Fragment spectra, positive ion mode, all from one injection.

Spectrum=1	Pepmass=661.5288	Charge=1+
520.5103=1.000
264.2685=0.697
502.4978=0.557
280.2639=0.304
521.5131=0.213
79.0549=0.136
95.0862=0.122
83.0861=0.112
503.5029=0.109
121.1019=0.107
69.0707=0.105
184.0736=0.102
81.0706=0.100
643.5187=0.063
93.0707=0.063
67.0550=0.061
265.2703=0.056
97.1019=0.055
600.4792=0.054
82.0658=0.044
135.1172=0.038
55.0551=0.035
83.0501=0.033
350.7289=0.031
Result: The ion is C36H74N2O6P+. Confidence 1.00. RT 7.2 min.
Peaks: 643.5187 C36H72N2O5P+ (loss of H2O) | 600.4792 C34H67NO5P+ (loss of C2H7NO) | 520.5103 C34H66NO2+ | 502.4978 C34H64NO+ | 280.2639 C18H34NO+ | 264.2685 C18H34N+ | 184.0736 C5H15NO4P+ | 121.1019 C9H13+ | 97.1019 C7H13+ | 95.0862 C7H11+ | 93.0707 C7H9+ | 83.0861 C6H11+ | 82.0658 C5H8N+ | 81.0706 C6H9+ | 79.0549 C6H7+ | 69.0707 C5H9+ | 67.0550 C5H7+

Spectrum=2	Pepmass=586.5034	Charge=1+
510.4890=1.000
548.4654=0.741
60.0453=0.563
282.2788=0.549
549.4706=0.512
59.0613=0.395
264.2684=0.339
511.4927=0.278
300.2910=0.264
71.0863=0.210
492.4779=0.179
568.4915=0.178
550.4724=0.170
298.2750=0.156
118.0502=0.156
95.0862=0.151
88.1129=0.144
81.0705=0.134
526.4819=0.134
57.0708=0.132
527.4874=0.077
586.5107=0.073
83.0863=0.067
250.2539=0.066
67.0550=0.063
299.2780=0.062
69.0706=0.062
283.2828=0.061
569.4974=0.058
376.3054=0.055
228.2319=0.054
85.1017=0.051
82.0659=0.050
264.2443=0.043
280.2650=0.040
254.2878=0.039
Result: Ion C34H68NO6+, likely [M+H]+ of C34H67NO6; structure open. Confidence 0.98. RT 6.9 min.
Peaks: 586.5107 precursor | 510.4890 C32H64NO3+ (loss of C2H4O3) | 492.4779 C32H62NO2+ (loss of C2H6O4) | 376.3054 C20H42NO5+ | 300.2910 C18H38NO2+ | 298.2750 C18H36NO2+ | 282.2788 C18H36NO+ | 280.2650 C18H34NO+ | 264.2684 C18H34N+ | 250.2539 C17H32N+ | 228.2319 C14H30NO+ | 118.0502 C4H8NO3+ | 95.0862 C7H11+ | 88.1129 C5H14N+ | 85.1017 C6H13+ | 83.0863 C6H11+ | 82.0659 C5H8N+ | 81.0705 C6H9+ | 71.0863 C5H11+ | 69.0706 C5H9+ | 67.0550 C5H7+ | 60.0453 C2H6NO+ | 57.0708 C4H9+

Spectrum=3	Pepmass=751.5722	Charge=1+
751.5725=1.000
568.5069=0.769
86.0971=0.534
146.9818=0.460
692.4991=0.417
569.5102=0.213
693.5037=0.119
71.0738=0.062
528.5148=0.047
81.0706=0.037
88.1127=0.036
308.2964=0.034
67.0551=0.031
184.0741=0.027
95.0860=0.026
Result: The ion is C41H81N2NaO6P+. Confidence 0.99. RT 7.1 min.
Peaks: 751.5725 precursor | 692.4991 C38H72NNaO6P+ (loss of C3H9N) | 568.5069 C36H67NNaO2+ | 308.2964 C20H38NO+ | 146.9818 C2H5NaO4P+ | 88.1127 C5H14N+ | 86.0971 C5H12N+ | 81.0706 C6H9+ | 67.0551 C5H7+

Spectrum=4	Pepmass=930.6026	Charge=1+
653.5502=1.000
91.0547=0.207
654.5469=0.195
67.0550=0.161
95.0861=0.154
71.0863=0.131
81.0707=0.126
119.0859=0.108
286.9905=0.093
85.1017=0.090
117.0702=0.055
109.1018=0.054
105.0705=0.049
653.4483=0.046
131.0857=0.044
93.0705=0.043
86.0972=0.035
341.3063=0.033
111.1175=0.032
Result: PI 40:5, C49H85O13P, [M+NH4]+; phosphatidylinositol by its class-specific fragments. RT 7.3 min.
Peaks: 131.0857 C10H11+ | 119.0859 C9H11+ | 117.0702 C9H9+ | 109.1018 C8H13+ | 105.0705 C8H9+ | 95.0861 C7H11+ | 93.0705 C7H9+ | 91.0547 C7H7+ | 85.1017 C6H13+ | 81.0707 C6H9+ | 71.0863 C5H11+ | 67.0550 C5H7+

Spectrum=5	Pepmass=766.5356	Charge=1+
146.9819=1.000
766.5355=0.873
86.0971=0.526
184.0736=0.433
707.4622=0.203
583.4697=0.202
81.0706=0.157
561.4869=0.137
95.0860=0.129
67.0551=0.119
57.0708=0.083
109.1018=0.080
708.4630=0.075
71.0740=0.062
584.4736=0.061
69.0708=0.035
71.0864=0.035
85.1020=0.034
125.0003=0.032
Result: The ion is C41H78NNaO8P+. Likely class: Glycerophospholipids. Confidence 0.99. RT 6.7 min.
Peaks: 766.5355 precursor | 707.4622 C38H69NaO8P+ (loss of C3H9N) | 146.9819 C2H5NaO4P+ | 109.1018 C8H13+ | 95.0860 C7H11+ | 86.0971 C5H12N+ | 81.0706 C6H9+ | 67.0551 C5H7+ | 57.0708 C4H9+

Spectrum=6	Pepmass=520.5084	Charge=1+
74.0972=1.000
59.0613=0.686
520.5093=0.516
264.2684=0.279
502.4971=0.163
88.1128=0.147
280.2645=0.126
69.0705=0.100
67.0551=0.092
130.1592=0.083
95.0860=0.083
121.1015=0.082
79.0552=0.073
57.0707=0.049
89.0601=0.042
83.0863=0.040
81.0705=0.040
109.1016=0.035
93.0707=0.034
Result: Ion C34H66NO2+, likely [M+H-H2O]+ of C34H67NO3; structure open. Confidence 0.91. RT 7.0 min.
Peaks: 520.5093 precursor | 280.2645 C18H34NO+ | 264.2684 C18H34N+ | 130.1592 C8H20N+ | 121.1015 C9H13+ | 95.0860 C7H11+ | 88.1128 C5H14N+ | 79.0552 C6H7+ | 74.0972 C4H12N+ | 69.0705 C5H9+ | 67.0551 C5H7+ | 57.0707 C4H9+

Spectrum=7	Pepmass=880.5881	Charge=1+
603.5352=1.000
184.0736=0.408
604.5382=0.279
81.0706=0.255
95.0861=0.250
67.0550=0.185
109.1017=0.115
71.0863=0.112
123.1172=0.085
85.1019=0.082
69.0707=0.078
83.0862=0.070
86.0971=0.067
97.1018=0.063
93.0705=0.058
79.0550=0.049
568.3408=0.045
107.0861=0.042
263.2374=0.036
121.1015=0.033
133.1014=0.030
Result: The ion is C45H87NO13P+. Likely class: Glycerophospholipids. Confidence 0.98. RT 7.3 min.
Peaks: 603.5352 C39H71O4+ | 184.0736 C5H15NO4P+ | 123.1172 C9H15+ | 109.1017 C8H13+ | 107.0861 C8H11+ | 97.1018 C7H13+ | 95.0861 C7H11+ | 93.0705 C7H9+ | 85.1019 C6H13+ | 83.0862 C6H11+ | 81.0706 C6H9+ | 79.0550 C6H7+ | 71.0863 C5H11+ | 69.0707 C5H9+ | 67.0550 C5H7+

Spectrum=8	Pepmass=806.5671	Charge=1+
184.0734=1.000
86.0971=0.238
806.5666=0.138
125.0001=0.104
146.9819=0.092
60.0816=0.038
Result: The ion is C46H81NO8P+. Likely class: Glycerophospholipids. Confidence 1.00. RT 6.4 min.
Peaks: 806.5666 precursor | 184.0734 C5H15NO4P+ | 125.0001 C2H6O4P+ | 86.0971 C5H12N+

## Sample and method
Source: Homo sapiens
Sample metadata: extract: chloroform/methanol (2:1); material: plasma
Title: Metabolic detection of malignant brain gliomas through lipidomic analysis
Keywords: Malignant brain gliomas, Lipidomics
